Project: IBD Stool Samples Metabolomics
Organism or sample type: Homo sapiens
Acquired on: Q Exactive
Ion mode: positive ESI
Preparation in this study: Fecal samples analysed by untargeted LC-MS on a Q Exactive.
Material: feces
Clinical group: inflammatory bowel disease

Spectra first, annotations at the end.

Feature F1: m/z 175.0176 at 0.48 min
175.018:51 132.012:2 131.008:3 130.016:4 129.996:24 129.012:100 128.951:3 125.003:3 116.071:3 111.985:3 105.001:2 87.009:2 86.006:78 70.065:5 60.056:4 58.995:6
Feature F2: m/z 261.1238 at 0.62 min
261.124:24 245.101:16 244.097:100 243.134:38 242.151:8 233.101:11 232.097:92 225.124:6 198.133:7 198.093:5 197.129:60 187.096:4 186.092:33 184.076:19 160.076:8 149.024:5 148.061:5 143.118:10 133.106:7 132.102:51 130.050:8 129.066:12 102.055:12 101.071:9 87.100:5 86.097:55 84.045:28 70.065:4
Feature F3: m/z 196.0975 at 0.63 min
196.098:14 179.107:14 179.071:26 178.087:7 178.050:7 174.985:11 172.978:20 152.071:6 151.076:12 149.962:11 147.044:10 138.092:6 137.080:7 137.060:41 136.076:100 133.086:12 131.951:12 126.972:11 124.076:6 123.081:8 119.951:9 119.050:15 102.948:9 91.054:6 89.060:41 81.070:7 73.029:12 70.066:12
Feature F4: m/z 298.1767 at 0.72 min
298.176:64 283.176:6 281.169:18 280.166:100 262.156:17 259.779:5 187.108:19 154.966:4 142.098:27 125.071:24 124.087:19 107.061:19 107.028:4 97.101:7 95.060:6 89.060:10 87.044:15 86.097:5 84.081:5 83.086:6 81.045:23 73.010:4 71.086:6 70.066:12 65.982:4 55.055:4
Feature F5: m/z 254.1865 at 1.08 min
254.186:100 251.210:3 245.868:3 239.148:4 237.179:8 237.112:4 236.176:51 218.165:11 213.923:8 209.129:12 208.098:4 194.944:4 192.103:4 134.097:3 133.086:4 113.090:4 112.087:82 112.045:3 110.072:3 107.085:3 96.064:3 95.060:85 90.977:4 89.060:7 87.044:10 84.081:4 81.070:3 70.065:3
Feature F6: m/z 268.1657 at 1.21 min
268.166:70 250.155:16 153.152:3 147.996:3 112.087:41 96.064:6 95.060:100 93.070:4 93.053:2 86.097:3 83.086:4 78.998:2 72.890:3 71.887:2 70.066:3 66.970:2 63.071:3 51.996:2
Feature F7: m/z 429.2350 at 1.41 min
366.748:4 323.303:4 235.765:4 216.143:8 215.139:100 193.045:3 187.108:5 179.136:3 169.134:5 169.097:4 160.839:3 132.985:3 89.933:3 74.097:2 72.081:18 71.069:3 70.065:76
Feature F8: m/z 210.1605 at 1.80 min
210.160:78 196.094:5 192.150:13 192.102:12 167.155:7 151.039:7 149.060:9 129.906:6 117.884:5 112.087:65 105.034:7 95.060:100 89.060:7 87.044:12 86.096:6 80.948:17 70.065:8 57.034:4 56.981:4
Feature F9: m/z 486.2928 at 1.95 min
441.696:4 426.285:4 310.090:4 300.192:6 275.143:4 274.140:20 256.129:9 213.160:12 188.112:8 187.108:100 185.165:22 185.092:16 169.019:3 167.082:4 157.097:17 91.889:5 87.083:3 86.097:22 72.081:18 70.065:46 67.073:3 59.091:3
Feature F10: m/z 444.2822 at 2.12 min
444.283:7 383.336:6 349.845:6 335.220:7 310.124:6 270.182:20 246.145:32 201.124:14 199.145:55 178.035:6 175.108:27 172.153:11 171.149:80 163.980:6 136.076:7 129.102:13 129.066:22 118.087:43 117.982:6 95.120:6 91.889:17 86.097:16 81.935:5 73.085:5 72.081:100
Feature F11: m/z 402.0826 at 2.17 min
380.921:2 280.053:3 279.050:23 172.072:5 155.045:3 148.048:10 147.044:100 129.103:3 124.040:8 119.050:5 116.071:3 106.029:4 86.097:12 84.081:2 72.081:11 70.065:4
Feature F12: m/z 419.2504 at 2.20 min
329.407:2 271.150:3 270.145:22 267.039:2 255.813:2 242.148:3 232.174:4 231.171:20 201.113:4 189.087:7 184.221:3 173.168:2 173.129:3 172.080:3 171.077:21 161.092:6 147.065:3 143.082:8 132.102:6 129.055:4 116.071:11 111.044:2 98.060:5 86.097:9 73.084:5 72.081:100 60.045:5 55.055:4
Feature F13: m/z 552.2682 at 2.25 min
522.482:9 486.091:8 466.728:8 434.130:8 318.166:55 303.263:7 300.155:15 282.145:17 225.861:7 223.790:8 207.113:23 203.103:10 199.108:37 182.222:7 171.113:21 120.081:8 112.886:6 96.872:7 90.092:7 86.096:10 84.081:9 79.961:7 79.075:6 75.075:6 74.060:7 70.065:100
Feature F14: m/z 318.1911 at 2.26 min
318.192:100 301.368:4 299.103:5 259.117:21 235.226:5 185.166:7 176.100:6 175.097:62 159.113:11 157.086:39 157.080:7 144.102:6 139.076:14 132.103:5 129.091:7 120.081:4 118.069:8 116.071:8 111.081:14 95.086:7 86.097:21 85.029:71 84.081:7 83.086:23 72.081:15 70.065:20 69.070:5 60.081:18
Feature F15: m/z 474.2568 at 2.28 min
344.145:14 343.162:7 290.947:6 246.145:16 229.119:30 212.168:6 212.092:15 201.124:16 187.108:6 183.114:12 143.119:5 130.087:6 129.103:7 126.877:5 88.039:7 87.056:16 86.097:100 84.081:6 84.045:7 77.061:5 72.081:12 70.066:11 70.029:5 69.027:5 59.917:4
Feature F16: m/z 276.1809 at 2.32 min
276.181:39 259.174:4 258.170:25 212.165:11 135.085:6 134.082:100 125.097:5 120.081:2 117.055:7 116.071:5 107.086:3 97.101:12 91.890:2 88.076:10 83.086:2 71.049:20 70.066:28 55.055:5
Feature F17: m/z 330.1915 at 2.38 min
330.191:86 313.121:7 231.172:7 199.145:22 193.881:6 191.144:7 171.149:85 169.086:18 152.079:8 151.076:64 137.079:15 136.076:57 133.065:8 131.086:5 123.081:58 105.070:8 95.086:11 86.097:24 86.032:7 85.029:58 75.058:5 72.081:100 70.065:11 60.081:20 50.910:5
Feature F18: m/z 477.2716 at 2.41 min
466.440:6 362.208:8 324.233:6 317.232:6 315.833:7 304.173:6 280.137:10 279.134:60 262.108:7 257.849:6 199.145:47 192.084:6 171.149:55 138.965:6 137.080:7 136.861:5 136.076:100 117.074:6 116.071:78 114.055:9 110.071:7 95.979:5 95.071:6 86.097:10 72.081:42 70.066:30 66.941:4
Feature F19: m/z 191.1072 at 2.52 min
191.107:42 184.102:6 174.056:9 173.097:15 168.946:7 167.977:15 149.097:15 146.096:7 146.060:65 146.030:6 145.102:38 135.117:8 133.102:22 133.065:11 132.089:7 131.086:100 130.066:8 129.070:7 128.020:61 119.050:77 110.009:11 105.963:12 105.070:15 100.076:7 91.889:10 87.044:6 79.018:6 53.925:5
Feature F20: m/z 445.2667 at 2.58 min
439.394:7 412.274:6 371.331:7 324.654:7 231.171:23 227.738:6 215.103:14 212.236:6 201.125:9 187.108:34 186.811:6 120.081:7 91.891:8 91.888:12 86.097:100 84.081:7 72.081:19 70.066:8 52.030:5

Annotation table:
F1 (175.0176): Tentative composition C5H7N2O3S+.
Peak assignments: 175.018 C5H7N2O3S+ precursor | 129.996 C4H4NO2S+ | 129.012 C4H5N2OS+ | 86.006 C3H4NS+ | 58.995 C2H3S+
F2 (261.1238): Composition C14H17N2O3+; not identified further. Estimated probability 0.99.
Peak assignments: 261.124 C14H17N2O3+ precursor | 244.097 C14H14NO3+ | 232.097 C13H14NO3+ | 198.093 C13H12NO+ | 186.092 C12H12NO+ | 184.076 C12H10NO+ | 160.076 C10H10NO+ | 149.024 C8H5O3+ | 130.050 C5H8NO3+ | 129.066 C5H9N2O2+ | 102.055 C4H8NO2+ | 101.071 C4H9N2O+ | 86.097 C5H12N+ | 84.045 C4H6NO+ | 70.065 C4H8N+
F3 (196.0975): Composition C10H14NO3+; not identified further.
Peak assignments: 196.098 C10H14NO3+ precursor | 179.071 C10H11O3+ | 178.087 C10H12NO2+ | 152.071 C8H10NO2+ | 151.076 C9H11O2+ | 147.044 C9H7O2+ | 138.092 C8H12NO+ | 137.060 C8H9O2+ | 136.076 C8H10NO+ | 124.076 C7H10NO+ | 123.081 C8H11O+ | 119.050 C8H7O+ | 91.054 C7H7+ | 89.060 C4H9O2+ | 81.070 C6H9+ | 73.029 C3H5O2+ | 70.066 C4H8N+
Structure candidates for C10H13NO3 [M+H]+, most likely first: Tyrosine methyl ester, COC(=O)C(N)Cc1ccc(O)cc1: 0.26 | not listed: 0.74
F4 (298.1767): Ion C14H24N3O4+, likely [M+H]+ of C14H23N3O4; structure open. Estimated probability 0.92.
Peak assignments: 298.176 C14H24N3O4+ precursor | 280.166 C14H22N3O3+ | 262.156 C14H20N3O2+ | 187.108 C8H15N2O3+ | 142.098 C6H12N3O+ | 125.071 C6H9N2O+ | 124.087 C6H10N3+ | 107.061 C6H7N2+ | 97.101 C7H13+ | 95.060 C5H7N2+ | 87.044 C4H7O2+ | 86.097 C5H12N+ | 84.081 C5H10N+ | 83.086 C6H11+ | 81.045 C4H5N2+ | 71.086 C5H11+ | 70.066 C4H8N+ | 55.055 C4H7+
Structure candidates for C14H23N3O4 [M+H]+, most likely first: O=C(O)CCCCCCC(=O)NC(CO)Cc1cnc[nH]1 (in silico): 0.20 | not listed: 0.80
F5 (254.1865): Ion C13H24N3O2+, likely [M+H]+ of C13H23N3O2; structure open. Estimated probability 0.97.
Peak assignments: 254.186 C13H24N3O2+ precursor | 236.176 C13H22N3O+ | 218.165 C13H20N3+ | 209.129 C11H17N2O2+ | 112.087 C5H10N3+ | 95.060 C5H7N2+ | 87.044 C4H7O2+ | 84.081 C5H10N+
F6 (268.1657): Ion C13H22N3O3+, likely [M+H]+ of C13H21N3O3; structure open. Estimated probability 0.98.
Peak assignments: 268.166 C13H22N3O3+ precursor | 250.155 C13H20N3O2+ | 112.087 C5H10N3+ | 95.060 C5H7N2+
Structure candidates for C13H21N3O3 [M+H]+, most likely first: O=C(O)CCCCCCC(=O)NCCc1cnc[nH]1 (in silico): 0.18 | not listed: 0.82
F7 (429.2350): Ion C19H33N4O7+, likely [M+H]+ of C19H32N4O7; structure open. Estimated probability 0.98.
Peak assignments: 215.139 C10H19N2O3+ | 187.108 C8H15N2O3+ | 169.134 C9H17N2O+ | 72.081 C4H10N+ | 70.065 C4H8N+
Structure candidates for C19H32N4O7 [M+H]+, most likely first: CC(C)C(N)C(=O)NC(CC(=O)O)C(=O)N1CCCC1C(=O)NC(C(=O)O)C(C)C (in silico): 0.22 | not listed: 0.78
F8 (210.1605): Ion C11H20N3O+, likely [M+H]+ of C11H19N3O; structure open. Class: Fatty Acyls. Estimated probability 0.94.
Peak assignments: 210.160 C11H20N3O+ precursor | 192.150 C11H18N3+ | 167.155 C10H19N2+ | 112.087 C5H10N3+ | 105.034 C7H5O+ | 95.060 C5H7N2+ | 86.096 C5H12N+ | 70.065 C4H8N+ | 57.034 C3H5O+
F9 (486.2928): Ion C22H40N5O7+, likely [M+H]+ of C22H39N5O7; structure open. Estimated probability 1.00.
Peak assignments: 300.192 C14H26N3O4+ | 274.140 C11H20N3O5+ | 256.129 C11H18N3O4+ | 213.160 C11H21N2O2+ | 187.108 C8H15N2O3+ | 185.165 C10H21N2O+ | 185.092 C8H13N2O3+ | 167.082 C8H11N2O2+ | 157.097 C7H13N2O2+ | 86.097 C5H12N+ | 72.081 C4H10N+ | 70.065 C4H8N+
Structure candidates for C22H39N5O7 [M+H]+, most likely first: CC(C)CC(NC(=O)C(N)C(C)C)C(=O)NC(CO)C(=O)N1CCCC1C(=O)NC(C)C(=O)O: 0.11 | CCC(C)C(NC(=O)C(N)C(C)C)C(=O)NC(CO)C(=O)N1CCCC1C(=O)NC(C)C(=O)O (in silico): 0.03 | not listed: 0.86
F10 (444.2822): Ion C20H38N5O6+, likely [M+H]+ of C20H37N5O6; structure open. Class: Polypeptides.
Peak assignments: 444.283 C20H38N5O6+ precursor | 270.182 C13H24N3O3+ | 246.145 C10H20N3O4+ | 201.124 C9H17N2O3+ | 199.145 C10H19N2O2+ | 178.035 C5H8NO6+ | 175.108 C7H15N2O3+ | 171.149 C9H19N2O+ | 136.076 C8H10NO+ | 129.102 C6H13N2O+ | 129.066 C5H9N2O2+ | 118.087 C5H12NO2+ | 86.097 C5H12N+ | 72.081 C4H10N+
Structure candidates for C20H37N5O6 [M+H]+, most likely first: CC(NC(=O)C(NC(=O)C(N)C(C)C)C(C)C)C(=O)NCC(=O)NC(C(=O)O)C(C)C (in silico): 0.21 | not listed: 0.79
F11 (402.0826): Composition C19H16NO9+; not identified further. Estimated probability 0.98.
Peak assignments: 279.050 C13H11O7+ | 147.044 C9H7O2+ | 124.040 C6H6NO2+ | 119.050 C8H7O+
F12 (419.2504): Ion C18H35N4O7+, likely [M+H]+ of C18H34N4O7; structure open.
Peak assignments: 270.145 C12H20N3O4+ | 231.171 C11H23N2O3+ | 201.113 C10H17O4+ | 189.087 C7H13N2O4+ | 171.077 C7H11N2O3+ | 161.092 C6H13N2O3+ | 143.082 C6H11N2O2+ | 132.102 C6H14NO2+ | 129.055 C6H9O3+ | 116.071 C5H10NO2+ | 98.060 C5H8NO+ | 86.097 C5H12N+ | 72.081 C4H10N+ | 60.045 C2H6NO+
Structure candidates for C18H34N4O7 [M+H]+, most likely first: CC(C)CC(NC(=O)C(NC(=O)C(NC(=O)C(N)CO)C(C)O)C(C)C)C(=O)O: 0.22 | CCC(C)C(NC(=O)C(NC(=O)C(NC(=O)C(N)CO)C(C)O)C(C)C)C(=O)O (in silico): 0.03 | not listed: 0.75
F13 (552.2682): Ion C25H38N5O9+, likely [M+H]+ of C25H37N5O9; structure open. Class: Polypeptides.
Peak assignments: 318.166 C13H24N3O6+ | 300.155 C13H22N3O5+ | 282.145 C13H20N3O4+ | 207.113 C11H15N2O2+ | 203.103 C8H15N2O4+ | 199.108 C9H15N2O3+ | 171.113 C8H15N2O2+ | 120.081 C8H10N+ | 90.092 C4H12NO+ | 86.096 C5H12N+ | 84.081 C5H10N+ | 74.060 C3H8NO+ | 70.065 C4H8N+
Structure candidates for C25H37N5O9 [M+H]+, most likely first: CC(O)C(NC(=O)C(NC(=O)C1CCCN1C(=O)C(Cc1ccccc1)NC(=O)C(N)CO)C(C)O)C(=O)O (in silico): 0.20 | not listed: 0.80
F14 (318.1911): Fragments are those of a acylcarnitine. Mass fits CAR 8:1;O2, C15H27NO6, as [M+H]+.
Peak assignments: 318.192 C15H28NO6+ precursor | 259.117 C12H19O6+ | 175.097 C8H15O4+ | 157.086 C8H13O3+ | 144.102 C7H14NO2+ | 139.076 C8H11O2+ | 132.103 C6H14NO2+ | 129.091 C7H13O2+ | 120.081 C8H10N+ | 116.071 C5H10NO2+ | 111.081 C7H11O+ | 95.086 C7H11+ | 86.097 C5H12N+ | 85.029 C4H5O2+ | 84.081 C5H10N+ | 83.086 C6H11+ | 72.081 C4H10N+ | 70.065 C4H8N+ | 69.070 C5H9+ | 60.081 C3H10N+
F15 (474.2568): Ion C20H36N5O8+, likely [M+H]+ of C20H35N5O8; structure open.
Peak assignments: 344.145 C14H22N3O7+ | 343.162 C14H23N4O6+ | 246.145 C10H20N3O4+ | 229.119 C10H17N2O4+ | 212.092 C10H14NO4+ | 201.124 C9H17N2O3+ | 187.108 C8H15N2O3+ | 183.114 C9H15N2O2+ | 143.119 C7H15N2O+ | 130.087 C6H12NO2+ | 129.103 C6H13N2O+ | 88.039 C3H6NO2+ | 87.056 C3H7N2O+ | 86.097 C5H12N+ | 84.081 C5H10N+ | 84.045 C4H6NO+ | 77.061 C3H9O2+ | 72.081 C4H10N+ | 70.066 C4H8N+ | 70.029 C3H4NO+
F16 (276.1809): Ion C13H26NO5+, likely [M+H]+ of C13H25NO5; structure open. Estimated probability 0.98.
Peak assignments: 276.181 C13H26NO5+ precursor | 258.170 C13H24NO4+ | 212.165 C12H22NO2+ | 134.082 C5H12NO3+ | 125.097 C8H13O+ | 117.055 C5H9O3+ | 116.071 C5H10NO2+ | 97.101 C7H13+ | 88.076 C4H10NO+ | 71.049 C4H7O+ | 70.066 C4H8N+ | 55.055 C4H7+
F17 (330.1915): [M+H]+ of CAR 9:2;O2, C16H27NO6 (rule-based lipid annotation). The places of the oxygens and of any double bond are not determined.
Peak assignments: 330.191 C16H28NO6+ precursor | 191.144 C13H19O+ | 169.086 C9H13O3+ | 151.076 C9H11O2+ | 136.076 C8H10NO+ | 133.065 C9H9O+ | 131.086 C10H11+ | 123.081 C8H11O+ | 105.070 C8H9+ | 95.086 C7H11+ | 86.097 C5H12N+ | 85.029 C4H5O2+ | 72.081 C4H10N+ | 70.065 C4H8N+ | 60.081 C3H10N+
F18 (477.2716): Ion C24H37N4O6+, likely [M+H]+ of C24H36N4O6; structure open.
Peak assignments: 362.208 C19H28N3O4+ | 324.233 C22H30NO+ | 279.134 C14H19N2O4+ | 262.108 C14H16NO4+ | 199.145 C10H19N2O2+ | 171.149 C9H19N2O+ | 136.076 C8H10NO+ | 116.071 C5H10NO2+ | 114.055 C5H8NO2+ | 110.071 C5H8N3+ | 86.097 C5H12N+ | 72.081 C4H10N+ | 70.066 C4H8N+
Structure candidates for C24H36N4O6 [M+H]+, most likely first: CC(C)C(N)C(=O)NC(C(=O)NC(Cc1ccc(O)cc1)C(=O)N1CCCC1C(=O)O)C(C)C (in silico): 0.19 | not listed: 0.81
F19 (191.1072): Composition C12H15O2+; not identified further. May be an in-source fragment.
Peak assignments: 191.107 C12H15O2+ precursor | 173.097 C12H13O+ | 149.097 C10H13O+ | 145.102 C11H13+ | 135.117 C10H15+ | 133.102 C10H13+ | 133.065 C9H9O+ | 131.086 C10H11+ | 129.070 C10H9+ | 119.050 C8H7O+ | 105.070 C8H9+ | 87.044 C4H7O2+ | 79.018 C5H3O+
F20 (445.2667): Ion C20H37N4O7+, likely [M+H]+ of C20H36N4O7; structure open.
Peak assignments: 231.171 C11H23N2O3+ | 215.103 C9H15N2O4+ | 201.125 C9H17N2O3+ | 187.108 C8H15N2O3+ | 120.081 C8H10N+ | 86.097 C5H12N+ | 84.081 C5H10N+ | 72.081 C4H10N+ | 70.066 C4H8N+
Structure candidates for C20H36N4O7 [M+H]+, most likely first: CC(C)CC(NC(=O)C(NC(=O)C(N)CC(=O)O)C(C)C)C(=O)NC(C(=O)O)C(C)C (in silico): 0.16 | CCC(C)C(NC(=O)C(NC(=O)C(N)CC(=O)O)C(C)C)C(=O)NC(C(=O)O)C(C)C (in silico): 0.03 | not listed: 0.81
